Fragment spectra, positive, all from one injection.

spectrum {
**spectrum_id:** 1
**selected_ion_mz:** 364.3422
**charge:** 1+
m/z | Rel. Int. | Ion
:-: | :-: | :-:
57.0704 | 0.149 | C4H9+
71.0858 | 0.150 | C5H11+
85.1013 | 0.094 | C6H13+
89.0598 | 0.967 | 
107.0703 | 0.061 | C4H11O3+
133.0860 | 0.161 | 
151.0966 | 1.000 | C6H15O4+
152.1003 | 0.035 | 
}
C20H46NO4+; most likely C20H42O4 as [M+NH4]+. No structure assigned. Confidence 0.95. Eluted at 168 s.
Possible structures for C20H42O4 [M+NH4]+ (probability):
  2-[2-(2-tetradecoxyethoxy)ethoxy]ethanol, CCCCCCCCCCCCCCOCCOCCOCCO: 0.55
  not listed: 0.45

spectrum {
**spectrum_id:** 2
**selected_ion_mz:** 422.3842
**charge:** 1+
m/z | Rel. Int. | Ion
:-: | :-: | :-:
57.0704 | 0.315 | C4H9+
59.0496 | 0.118 | C3H7O+
71.0859 | 0.346 | C5H11+
83.0857 | 0.044 | C6H11+
85.1013 | 0.271 | C6H13+
89.0598 | 1.000 | 
97.1010 | 0.045 | C7H13+
99.1169 | 0.041 | C7H15+
107.0703 | 0.073 | C4H11O3+
133.0860 | 0.442 | 
151.0967 | 0.089 | C6H15O4+
177.1120 | 0.111 | 
195.1228 | 0.614 | C8H19O5+
387.3272 | 0.058 | 
405.3592 | 0.143 | C23H49O5+ (loss of NH3)
}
C23H52NO5+; most likely C23H48O5 as [M+NH4]+. No structure assigned. Confidence 0.97. Eluted at 173 s.
Possible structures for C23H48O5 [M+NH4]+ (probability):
  2-[2-[2-(2-pentadecoxyethoxy)ethoxy]ethoxy]ethanol, CCCCCCCCCCCCCCCOCCOCCOCCOCCO: 0.54
  not listed: 0.46

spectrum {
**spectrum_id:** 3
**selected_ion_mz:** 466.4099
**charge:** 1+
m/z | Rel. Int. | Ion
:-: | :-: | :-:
57.0704 | 0.227 | C4H9+
69.0702 | 0.039 | 
71.0858 | 0.266 | C5H11+
73.0650 | 0.051 | C4H9O+
83.0857 | 0.055 | C6H11+
85.1013 | 0.238 | C6H13+
89.0598 | 1.000 | 
97.1013 | 0.043 | C7H13+
107.0704 | 0.043 | C4H11O3+
133.0860 | 0.557 | 
151.0967 | 0.049 | C6H15O4+
177.1121 | 0.068 | 
239.1492 | 0.246 | C10H23O6+
447.3469 | 0.054 | 
449.3839 | 0.150 | C25H53O6+ (loss of NH3)
}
C25H56NO6+; most likely C25H52O6 as [M+NH4]+. No structure assigned. Class: Organooxygen compounds. Confidence 0.97. Eluted at 174 s.
Possible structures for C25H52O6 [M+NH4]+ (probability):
  CCCCCCCCCCCCCCCOCCOCCOCCOCCOCCO: 0.30
  not listed: 0.70

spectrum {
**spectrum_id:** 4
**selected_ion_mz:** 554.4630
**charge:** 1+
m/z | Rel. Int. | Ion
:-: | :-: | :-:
57.0704 | 0.206 | C4H9+
69.0703 | 0.038 | 
71.0859 | 0.303 | C5H11+
85.1012 | 0.230 | C6H13+
87.0443 | 0.045 | C4H7O2+
89.0598 | 1.000 | 
97.1013 | 0.055 | C7H13+
133.0860 | 0.606 | 
153.9027 | 0.034 | 
160.8571 | 0.031 | 
177.1121 | 0.179 | 
228.0950 | 0.041 | 
268.1815 | 0.031 | 
298.9419 | 0.031 | 
311.6804 | 0.033 | 
327.1985 | 0.049 | 
355.0720 | 0.045 | 
}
C29H64NO8+; most likely C29H60O8 as [M+NH4]+. No structure assigned. Confidence 0.98. Eluted at 174 s.
Possible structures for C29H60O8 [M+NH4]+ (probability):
  CCCCCCCCCCCCCCCOCCOCCOCCOCCOCCOCCOCCO: 0.30
  not listed: 0.70

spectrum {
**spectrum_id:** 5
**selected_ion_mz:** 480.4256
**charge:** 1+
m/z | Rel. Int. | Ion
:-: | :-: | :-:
57.0703 | 0.141 | C4H9+
71.0860 | 0.266 | C5H11+
85.1010 | 0.153 | C6H13+
87.1150 | 0.053 | 
89.0598 | 1.000 | 
97.1012 | 0.100 | C7H13+
118.0219 | 0.065 | 
133.0863 | 0.486 | 
239.1507 | 0.083 | 
311.2937 | 0.067 | 
312.2975 | 0.332 | 
463.4006 | 0.124 | C26H55O6+ (loss of NH3)
}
C26H58NO6+; most likely C26H54O6 as [M+NH4]+. No structure assigned. Confidence 0.95. Eluted at 180 s.
Possible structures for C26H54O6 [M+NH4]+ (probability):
  2-[2-[2-[2-(2-hexadecoxyethoxy)ethoxy]ethoxy]ethoxy]ethanol, CCCCCCCCCCCCCCCCOCCOCCOCCOCCOCCO: 0.30
  not listed: 0.70

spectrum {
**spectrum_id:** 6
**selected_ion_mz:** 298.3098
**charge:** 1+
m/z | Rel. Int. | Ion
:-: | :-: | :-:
55.9135 | 0.022 | 
57.0703 | 0.027 | C4H9+
87.0442 | 0.029 | 
102.0918 | 0.046 | C5H12NO+
146.8417 | 0.027 | 
256.7499 | 0.028 | 
258.2791 | 0.114 | C16H36NO+ (loss of C3H4)
298.3101 | 1.000 | C19H40NO+ precursor
}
The ion is C19H40NO+. Confidence 0.98. Eluted at 180 s.

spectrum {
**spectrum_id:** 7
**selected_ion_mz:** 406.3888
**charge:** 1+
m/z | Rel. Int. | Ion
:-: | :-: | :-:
57.0704 | 0.821 | C4H9+
59.0497 | 0.344 | C3H7O+
71.0859 | 1.000 | C5H11+
85.1014 | 0.671 | C6H13+
97.1014 | 0.034 | 
99.1173 | 0.034 | 
117.0911 | 0.180 | C6H13O2+
129.9879 | 0.079 | 
142.9388 | 0.045 | 
160.1192 | 0.041 | 
184.8892 | 0.040 | 
318.8283 | 0.042 | 
339.1584 | 0.082 | 
}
C23H52NO4+; most likely C23H48O4 as [M+NH4]+. No structure assigned. Confidence 0.95. Eluted at 187 s.
Possible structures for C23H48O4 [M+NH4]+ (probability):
  CCCCCCCCCCCCCCOCC(C)OCC(C)OCC(C)O: 0.48
  2-[2-(2-tetradecoxypropoxy)propoxy]propan-1-ol, CCCCCCCCCCCCCCOC(C)COC(C)COC(C)CO: 0.04
  not listed: 0.48

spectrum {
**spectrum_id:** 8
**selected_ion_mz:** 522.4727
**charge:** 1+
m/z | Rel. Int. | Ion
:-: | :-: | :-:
57.0704 | 0.811 | C4H9+
59.0497 | 0.683 | C3H7O+
71.0858 | 1.000 | C5H11+
80.0442 | 0.050 | 
85.1013 | 0.772 | C6H13+
117.0907 | 0.221 | C6H13O2+
119.9183 | 0.062 | 
175.1334 | 0.067 | C9H19O3+
217.8493 | 0.053 | 
307.7251 | 0.056 | 
313.3110 | 0.098 | 
}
C29H64NO6+; most likely C29H60O6 as [M+NH4]+. No structure assigned. Confidence 0.93. Eluted at 200 s.
Possible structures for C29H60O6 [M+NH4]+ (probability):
  CCCCCCCCCCCCCCOCC(C)OCC(C)OCC(C)OCC(C)OCC(C)O (in silico): 0.15
  not listed: 0.85

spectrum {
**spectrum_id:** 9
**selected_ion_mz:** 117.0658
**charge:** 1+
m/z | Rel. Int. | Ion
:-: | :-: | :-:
56.0500 | 0.992 | C3H6N+ (loss of CH3NO2)
58.0656 | 0.048 | C3H8N+ (loss of CHNO2)
59.0734 | 0.065 | 
60.0448 | 0.123 | C2H6NO+ (loss of C2H3NO)
70.0655 | 0.376 | 
72.0448 | 0.032 | 
72.0559 | 0.051 | 
72.0811 | 0.162 | 
76.0396 | 0.521 | C2H6NO2+ (loss of C2H3N)
85.0397 | 1.000 | C3H5N2O+ (loss of CH4O)
98.0711 | 0.040 | 
98.0965 | 0.062 | 
100.1122 | 0.035 | 
117.0658 | 0.685 | C4H9N2O2+ precursor
}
The ion is C4H9N2O2+. Confidence 1.00. Eluted at 205 s.

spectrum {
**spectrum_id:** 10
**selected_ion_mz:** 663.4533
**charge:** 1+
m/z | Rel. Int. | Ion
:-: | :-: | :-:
57.0704 | 0.192 | 
327.0779 | 0.253 | C18H16O4P+
383.1412 | 0.391 | C22H24O4P+
384.1450 | 0.056 | 
439.2038 | 0.585 | C26H32O4P+
440.2079 | 0.088 | 
495.2663 | 1.000 | C30H40O4P+
496.2686 | 0.159 | 
551.3292 | 0.408 | C34H48O4P+
552.3342 | 0.093 | 
607.3937 | 0.219 | C38H56O4P+ (loss of C4H8)
608.3979 | 0.031 | 
}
[M+H]+ of Tris(2,4-di-tert-butylphenyl)phosphate (C42H63O4P); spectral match. CC(C)(C)c1ccc(OP(=O)(Oc2ccc(C(C)(C)C)cc2C(C)(C)C)Oc2ccc(C(C)(C)C)cc2C(C)(C)C)c(C(C)(C)C)c1. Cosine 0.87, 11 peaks. Eluted at 254 s.

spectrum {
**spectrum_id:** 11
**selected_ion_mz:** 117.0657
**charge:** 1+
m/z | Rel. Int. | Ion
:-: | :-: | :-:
56.0500 | 1.000 | C3H6N+ (loss of CH3NO2)
60.0450 | 0.179 | C2H6NO+ (loss of C2H3NO)
60.0560 | 0.045 | 
69.0440 | 0.041 | C3H5N2+ (loss of CH4O2)
70.0654 | 0.616 | 
71.0690 | 0.074 | 
72.0559 | 0.063 | 
72.0811 | 0.301 | 
76.0395 | 0.353 | C2H6NO2+ (loss of C2H3N)
85.0397 | 0.823 | C3H5N2O+ (loss of CH4O)
98.0717 | 0.055 | 
98.0965 | 0.169 | 
117.0658 | 0.622 | C4H9N2O2+ precursor
}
The ion is C4H9N2O2+. Confidence 1.00. Eluted at 292 s.

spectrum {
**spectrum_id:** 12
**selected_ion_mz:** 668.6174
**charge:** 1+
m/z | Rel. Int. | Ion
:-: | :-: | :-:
90.9768 | 0.056 | 
158.9642 | 0.092 | 
226.9513 | 0.113 | 
283.2313 | 0.034 | 
283.2628 | 1.000 | C18H35O2+
284.2666 | 0.105 | 
311.2943 | 0.927 | C20H39O2+
312.2970 | 0.147 | 
668.6180 | 0.107 | C41H82NO5+ precursor
}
Best ion formula, uncertain: C41H82NO5+. Eluted at 295 s.

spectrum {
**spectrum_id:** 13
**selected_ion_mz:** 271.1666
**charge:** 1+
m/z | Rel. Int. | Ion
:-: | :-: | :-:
107.0603 | 0.025 | C6H7N2+
123.0916 | 0.023 | C7H11N2+
124.0869 | 0.310 | C6H10N3+
135.0029 | 0.055 | 
148.0869 | 0.271 | C8H10N3+
172.0868 | 0.026 | C10H10N3+ (loss of C4H9N3)
184.8894 | 0.071 | 
189.1136 | 0.177 | C10H13N4+ (loss of C4H6N2)
213.1134 | 0.029 | C12H13N4+ (loss of C2H6N2)
230.1399 | 0.180 | C12H16N5+ (loss of C2H3N)
231.1241 | 0.030 | 
254.1397 | 0.071 | C14H16N5+ (loss of NH3)
271.1664 | 1.000 | C14H19N6+ precursor
}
Best ion formula, uncertain: C14H19N6+. Confidence 0.58. Eluted at 351 s.
